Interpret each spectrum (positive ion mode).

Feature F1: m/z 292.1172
strong (>30%): 122.060 [C7H8NO+ (C8H10O4 lost)] 292.118 [precursor] 70.066 [C4H8N+]
medium (5-30%): 123.068 [C7H9NO+•] 260.092 [C14H14NO4+ (CH4O lost)] 171.065 [C8H11O4+ (C7H7NO lost)] 130.087 [C6H12NO2+ (C9H6O3 lost)] 129.102 274.109 [C15H16NO4+ (H2O lost)] 157.097 140.071 [C7H10NO2+ (C8H8O3 lost)] 246.112 [C14H16NO3+ (CH2O2 lost)] 277.096 83.060
weak (<5%): 121.029 [C7H5O2+ (C8H13NO3 lost)] 268.891 139.039 [C7H7O3+ (C8H11NO2 lost)] 186.123
Call: Composition C15H18NO5+; not identified further. Elutes at 29 s.

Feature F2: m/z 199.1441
strong (>30%): 181.134 [C10H17N2O+ (H2O lost)] 199.144 [precursor] 109.076 [C6H9N2+ (C4H10O2 lost)]
medium (5-30%): 163.087 181.098 163.123 [C10H15N2+ (2 H2O lost)] 139.086 [C7H11N2O+ (C3H8O lost)] 121.076 [C7H9N2+ (C3H10O2 lost)] 135.092 [C8H11N2+ (C2H8O2 lost)] 153.102 [C8H13N2O+ (C2H6O lost)] 151.087 [C8H11N2O+ (C2H8O lost)] 110.084 163.051
weak (<5%): 181.064 123.092 [C7H11N2+ (C3H8O2 lost)] 137.071 [C7H9N2O+ (C3H10O lost)] 140.071 181.047
Call: Composition C10H19N2O2+; not identified further. Elutes at 29 s.

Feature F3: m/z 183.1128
strong (>30%): 165.102 [C9H13N2O+ (H2O lost)] 183.113 [precursor]
medium (5-30%): 137.107 [C8H13N2+ (CH2O2 lost)] 95.049 [C6H7O+ (C3H8N2O lost)] 123.044 [C7H7O2+ (C2H8N2 lost)] 165.066 125.024
weak (<5%): 123.091 [C7H11N2+ (C2H4O2 lost)] 123.080 [C8H11O+ (CH4N2O lost)] 137.060 [C8H9O2+ (CH6N2 lost)] 137.071 [C7H9N2O+ (C2H6O lost)] 109.065
Call: Ion C9H15N2O2+, likely [M+H]+ of C9H14N2O2; structure open. Elutes at 29 s.

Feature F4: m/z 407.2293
strong (>30%): 213.124 [C10H17N2O3+ (C10H14N2O2 lost)] 70.066 [C4H8N+] 407.229 [precursor] 126.055 [C6H8NO2+] 310.177 [C15H24N3O4+ (C5H7NO lost)] 98.060 [C5H8NO+]
medium (5-30%): 195.113 [C10H15N2O2+] 116.071 [C5H10NO2+] 167.118 [C9H15N2O+] 136.076 [C8H10NO+]
weak (<5%): 314.170 84.081
Call: Ion C20H31N4O5+, likely [M+H]+ of C20H30N4O5; structure open. Elutes at 29 s.
Candidates for C20H30N4O5 [M+H]+, with the chance of each: 0.22 O=C(O)C1CCCN1C(=O)C1CCCN1C(=O)C1CCCN1C(=O)C1CCCN1 (in silico); 0.04 O=C(OC(=O)C1CCCN1C(=O)C1CCCN1)C1CCCN1C(=O)C1CCCN1; 0.74 other

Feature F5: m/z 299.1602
strong (>30%): 299.160 [precursor] 281.150 [C14H21N2O4+ (H2O lost)]
medium (5-30%): 263.139 [C14H19N2O3+ (2 H2O lost)] 70.065 [C4H8N+] 281.186 281.116 167.119 [C9H15N2O+ (C5H8O4 lost)] 136.062 123.055 [C6H7N2O+ (C8H16O4 lost)] 149.108 [C9H13N2+ (C5H10O5 lost)] 141.066 [C6H9N2O2+ (C8H14O3 lost)] 263.176 83.049 [C5H7O+]
weak (<5%): 185.092 [C8H13N2O3+ (C6H10O2 lost)] 236.068 84.081 [C5H10N+] 112.087 175.087
Call: Composition C14H23N2O5+; not identified further. Elutes at 30 s.

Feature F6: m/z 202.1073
strong (>30%): 202.107 [precursor] 99.044 [C5H7O2+ (C4H9NO2 lost)] 86.060 [C4H8NO+ (C5H8O3 lost)] 184.097 [C9H14NO3+ (H2O lost)] 166.086 [C9H12NO2+ (2 H2O lost)] 88.039 [C3H6NO2+ (C6H10O2 lost)]
medium (5-30%): 144.102 [C7H14NO2+ (C2H2O2 lost)] 156.065 [C7H10NO3+ (C2H6O lost)] 70.065 [C4H8N+ (C5H8O4 lost)] 104.071 [C4H10NO2+ (C5H6O2 lost)] 138.055 [C7H8NO2+ (C2H8O2 lost)] 124.076 [C7H10NO+ (C2H6O3 lost)] 101.060 [C5H9O2+ (C4H7NO2 lost)] 156.138 142.086 [C7H12NO2+ (C2H4O2 lost)] 116.034 [C4H6NO3+ (C5H10O lost)] 158.118 [C8H16NO2+ (CO2 lost)] 138.092 [C8H12NO+ (CH2O2 + H2O lost)]
Call: Composition C9H16NO4+; not identified further. Elutes at 30 s.

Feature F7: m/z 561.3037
strong (>30%): 270.145 [C12H20N3O4+] 70.065 [C4H8N+] 367.198 [C17H27N4O5+ (C10H14N2O2 lost)] 126.055 [C6H8NO2+] 195.113 [C10H15N2O2+] 173.092 [C7H13N2O3+] 98.060 [C5H8NO+]
medium (5-30%): 561.306 [precursor] 167.118 [C9H15N2O+] 464.247 514.000 408.105 213.160 [C11H21N2O2+] 122.865 401.040 106.003 59.960
Call: Ion C27H41N6O7+, likely [M+H]+ of C27H40N6O7; structure open. Elutes at 33 s.
Candidates for C27H40N6O7 [M+H]+, with the chance of each: 0.20 O=C(O)CNC(=O)C1CCCN1C(=O)C1CCCN1C(=O)C1CCCN1C(=O)C1CCCN1C(=O)C1CCCN1 (in silico); 0.03 O=C(O)C1CCCN1C(=O)CNC(=O)C1CCCN1C(=O)C1CCCN1C(=O)C1CCCN1C(=O)C1CCCN1 (in silico); 0.77 other

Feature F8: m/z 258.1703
strong (>30%): 258.171 [precursor] 86.060 [C4H8NO+ (C9H16O3 lost)] 240.160 [C13H22NO3+ (H2O lost)]
medium (5-30%): 182.118 [C10H16NO2+ (C3H8O2 lost)] 212.128 [C11H18NO3+ (C2H6O lost)] 222.150 200.128 [C10H18NO3+ (C3H6O lost)] 167.107 [C10H15O2+ (C3H9NO2 lost)] 123.081 [C8H11O+ (C5H13NO3 lost)] 223.134 [C13H19O3+ (H2O + NH3 lost)] 70.066 [C4H8N+ (C9H16O4 lost)] 125.096 [C8H13O+ (C5H11NO3 lost)] 149.097 [C10H13O+ (C3H11NO3 lost)] 100.076 [C5H10NO+ (C8H14O3 lost)] 165.091 [C10H13O2+ (C3H11NO2 lost)] 172.061 [C7H10NO4+ (C6H14 lost)] 124.076 [C7H10NO+ (C6H14O3 lost)] 240.087
Call: Ion formula probably C13H24NO4+. Elutes at 33 s.

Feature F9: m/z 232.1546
strong (>30%): 85.029 [C4H5O2+ (C7H17NO2 lost)] 232.155 [precursor]
medium (5-30%): 173.081 [C8H13O4+ (C3H9N lost)] 60.081 [C3H10N+ (C8H12O4 lost)] 188.118 132.029 [C4H6NO4+ (C7H16 lost)]
weak (<5%): 97.065
Call: Composition C11H22NO4+; not identified further. Likely class: Fatty Acyls. Elutes at 34 s.

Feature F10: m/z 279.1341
strong (>30%): 136.076 [C8H10NO+ tyrosine immonium] 116.071 [C5H10NO2+ (piece *N1CCCC1C(=O)O)] 279.135 [precursor]
medium (5-30%): 70.066 [C4H8N+ pyrrolinium (proline/pyrrolidine immonium)] 123.044 119.049 [C8H7O+ (C6H12N2O3 lost)] 261.124
weak (<5%): 262.108 [C14H16NO4+ (NH3 lost)] 114.055 [C5H8NO2+ (piece *N1CCCC1C(=O)O)] 149.023 261.160
Call: tyrosyl-proline, C14H18N2O4, [M+H]+, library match (level 2). SMILES NC(Cc1ccc(O)cc1)C(=O)N1CCCC1C(=O)O. Class: Organic acids and derivatives > Carboxylic acids and derivatives. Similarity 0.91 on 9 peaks. Elutes at 34 s.

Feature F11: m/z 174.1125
strong (>30%): 74.024 [C2H4NO2+ (C6H12O lost)] 101.096 [C6H13O+ (C2H3NO2 lost)] 128.107 [C7H14NO+ (CH2O2 lost)]
medium (5-30%): 85.065 [C5H9O+ (C3H7NO2 lost)] 105.039 74.060 [C3H8NO+ (C5H8O2 lost)] 154.075 114.044 57.070 [C4H9+ (C4H7NO3 lost)] 83.086 [C6H11+ (C2H5NO3 lost)] 125.054
weak (<5%): 174.113 [precursor] 134.059 118.086 115.075 59.050 55.055
Call: Ion C8H16NO3+, likely [M+H]+ of C8H15NO3; structure open. Likely class: Carboxylic acids and derivatives. Elutes at 34 s.
Candidates for C8H15NO3 [M+H]+, with the chance of each: 0.24 2-amino-4-oxooctanoic acid, CCCCC(=O)CC(N)C(=O)O; 0.06 CC(C)CC(=O)CC(N)C(=O)O (in silico); 0.70 other

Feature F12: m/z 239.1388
strong (>30%): 239.139 [precursor] 221.129 [C12H17N2O2+ (H2O lost)]
medium (5-30%): 203.118 [C12H15N2O+ (2 H2O lost)] 179.119 [C10H15N2O+ (C2H4O2 lost)]
weak (<5%): 193.133 [C11H17N2O+ (CH2O2 lost)] 136.076 [C8H10NO+ (C4H9NO2 lost)] 124.112 [C8H14N+ (C4H5NO3 lost)] 70.065 [C4H8N+ (C8H11NO3 lost)] 111.055 [C5H7N2O+ (C7H12O2 lost)] 221.094 109.076 [C6H9N2+ (C6H10O3 lost)] 95.060 [C5H7N2+ (C7H12O3 lost)] 181.047 221.078 161.107 [C10H13N2+ (C2H6O3 lost)] 182.082 [C9H12NO3+ (C3H7N lost)] 108.081 [C7H10N+ (C5H9NO3 lost)] 222.113 [C12H16NO3+ (NH3 lost)]
Call: Ion formula probably C12H19N2O3+. Elutes at 35 s.

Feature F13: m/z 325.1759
strong (>30%): 325.177 [precursor] 70.066 [C4H8N+] 307.166 [C16H23N2O4+ (H2O lost)]
medium (5-30%): 289.157 85.028 [C4H5O2+] 307.132 127.086 [C6H11N2O+ (C10H14O4 lost)] 85.065 [C5H9O+] 155.082 [C7H11N2O2+ (C9H14O3 lost)] 247.108 [C13H15N2O3+ (C3H10O2 lost)] 293.749 307.198 207.995 275.329 97.065 [C6H9O+] 163.202
weak (<5%): 84.045 [C4H6NO+] 98.061 [C5H8NO+]
Call: Ion formula probably C16H25N2O5+. Elutes at 36 s.

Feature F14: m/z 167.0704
strong (>30%): 167.070 [precursor]
medium (5-30%): 109.065 [C7H9O+ (C2H2O2 lost)] 107.086 149.097 125.096 121.065 [C8H9O+ (CH2O2 lost)] 121.084 123.044 [C7H7O2+ (C2H4O lost)] 149.060 [C9H9O2+ (H2O lost)] 125.060 [C7H9O2+ (C2H2O lost)]
weak (<5%): 93.070 [C7H9+ (C2H2O3 lost)] 79.055 [C6H7+ (C3H4O3 lost)] 107.049 [C7H7O+ (C2H4O2 lost)] 81.070 [C6H9+ (C3H2O3 lost)] 121.101 109.076 139.076 [C8H11O2+ (CO lost)] 124.052 [C7H8O2+•]
Call: Composition C9H11O3+; not identified further. Possibly formed in the source. Elutes at 37 s.

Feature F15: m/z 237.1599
strong (>30%): 237.160 [precursor] 219.149 [C13H19N2O+ (H2O lost)]
medium (5-30%): 120.081 [C8H10N+ (C5H11NO2 lost)] 219.117 219.053 70.065 [C4H8N+ (C9H13NO2 lost)] 95.060 [C5H7N2+ (C8H14O2 lost)] 148.112 [C10H14N+ (C3H7NO2 lost)]
weak (<5%): 175.123 [C11H15N2+ (C2H6O2 lost)] 191.059 172.953 201.139 [C13H17N2+ (2 H2O lost)] 109.076 [C6H9N2+ (C7H12O2 lost)] 87.044 [C4H7O2+ (C9H14N2 lost)] 177.138 [C11H17N2+ (C2H4O2 lost)] 177.054 189.044 133.017
Call: Ion C13H21N2O2+, likely [M+H]+ of C13H20N2O2; structure open. Elutes at 37 s.

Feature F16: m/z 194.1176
strong (>30%): 194.118 [precursor]
medium (5-30%): 135.044 [C8H7O2+ (C3H9N lost)] 188.925 58.066 [C3H8N+ (C8H8O2 lost)] 176.107 [C11H14NO+ (H2O lost)] 140.071 [C7H10NO2+ (C4H6 lost)] 148.076 [C9H10NO+ (C2H6O lost)]
weak (<5%): 176.071 148.112 [C10H14N+ (CH2O2 lost)] 107.049 [C7H7O+ (C4H9NO lost)] 87.044 [C4H7O2+ (C7H9N lost)] 108.081 [C7H10N+ (C4H6O2 lost)] 170.914 136.076 [C8H10NO+ (C3H6O lost)] 152.070 [C8H10NO2+ (C3H6 lost)] 166.086 [C9H12NO2+ (C2H4 lost)] 94.065 [C6H8N+ (C5H8O2 lost)] 70.065 [C4H8N+ (C7H8O2 lost)]
Call: Composition C11H16NO2+; not identified further. Elutes at 38 s.

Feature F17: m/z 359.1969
strong (>30%): 189.139 [C12H17N2+ (C8H10O4 lost)] 327.171 [C19H23N2O3+ (CH4O lost)] 191.154 [C12H19N2+ (C8H8O4 lost)] 359.197 [precursor] 84.081 [C5H10N+] 96.081 [C6H10N+]
medium (5-30%): 190.147 [C12H18N2+•] 120.081 [C8H10N+] 230.082 [C13H12NO3+ (C7H15NO lost)] 169.049 [C8H9O4+ (C12H18N2 lost)] 112.112 [C7H14N+] 110.097 [C7H12N+] 82.065 [C5H8N+] 95.073 341.185 [C20H25N2O3+ (H2O lost)] 108.081 [C7H10N+] 122.097 [C8H12N+] 188.131 [C12H16N2+•]
Call: Ion C20H27N2O4+, likely [M+H]+ of C20H26N2O4; structure open. Elutes at 38 s.

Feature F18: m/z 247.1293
strong (>30%): 86.097 [C5H12N+ (C5H7NO5 lost)] 215.089 201.124 [C9H17N2O3+ (CH2O2 lost)] 132.102 [C6H14NO2+ (C4H5NO3 lost)] 88.039 [C3H6NO2+ (C7H13NO3 lost)] 166.086 [C9H12NO2+ (CH7NO3 lost)]
medium (5-30%): 141.102 [C7H13N2O+ (C3H6O4 lost)] 212.092 [C10H14NO4+ (H2O + NH3 lost)] 116.071 [C5H10NO2+ (C5H9NO3 lost)] 70.066 [C4H8N+ (C6H11NO5 lost)] 104.053 70.029 [C3H4NO+ (C7H15NO4 lost)] 229.099 110.024 [C5H4NO2+ (C5H15NO3 lost)] 187.108 [C8H15N2O3+ (C2H4O2 lost)] 200.041 69.070 [C5H9+ (C5H10N2O5 lost)] 108.852
Call: Ion C10H19N2O5+, likely [M+H]+ of C10H18N2O5; structure open. Likely class: Carboxylic acids and derivatives. Elutes at 39 s.
Candidates for C10H18N2O5 [M+H]+, with the chance of each: 0.16 Asp-Ile, CCC(C)C(NC(=O)C(N)CC(=O)O)C(=O)O; 0.10 aspartylleucine, CC(C)CC(NC(=O)C(N)CC(=O)O)C(=O)O; 0.74 other

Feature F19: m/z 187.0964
strong (>30%): 141.091 [C8H13O2+ (CH2O2 lost)] 81.070 [C6H9+ (C3H6O4 lost)] 99.080 [C6H11O+ (C3H4O3 lost)] 109.065 [C7H9O+ (C2H6O3 lost)] 123.081 [C8H11O+ (CH2O2 + H2O lost)] 127.075 [C7H11O2+ (C2H4O2 lost)]
medium (5-30%): 169.086 [C9H13O3+ (H2O lost)] 95.086 [C7H11+ (C2H4O4 lost)] 153.030 187.096 [precursor] 86.097 151.076 [C9H11O2+ (2 H2O lost)] 97.065 [C6H9O+ (C3H6O3 lost)] 145.133 144.025 128.107 56.965 128.098
Call: Formula C9H14O4 ([M+H]+), rings plus double bonds: 3. No structure assigned. Elutes at 43 s.

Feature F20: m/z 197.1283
strong (>30%): 179.118 [C10H15N2O+ (H2O lost)] 197.129 [precursor]
medium (5-30%): 151.123 [C9H15N2+ (CH2O2 lost)] 137.060 [C8H9O2+ (C2H8N2 lost)]
weak (<5%): 109.065 151.039
Call: Ion C10H17N2O2+, likely [M+H]+ of C10H16N2O2; structure open. Elutes at 43 s.
Candidates for C10H16N2O2 [M+H]+, with the chance of each: 0.34 7-(1H-imidazol-5-yl)heptanoic acid, O=C(O)CCCCCCc1cnc[nH]1; 0.04 7-(1H-imidazol-2-yl)heptanoic acid, O=C(O)CCCCCCc1ncc[nH]1; 0.62 other

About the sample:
Organism or sample type: Homo sapiens
Mass spectrometer: Q Exactive
Sample metadata: time: day 24; material: saliva swab; method: C18 reverse phase, positive ESI, Q Exactive; extract: methanol-water (4:1); clinical group: Staphylococcus aureus device infection; treatment: bacteriophage therapy with antibiotics
Study: Bacteriophage
Tags: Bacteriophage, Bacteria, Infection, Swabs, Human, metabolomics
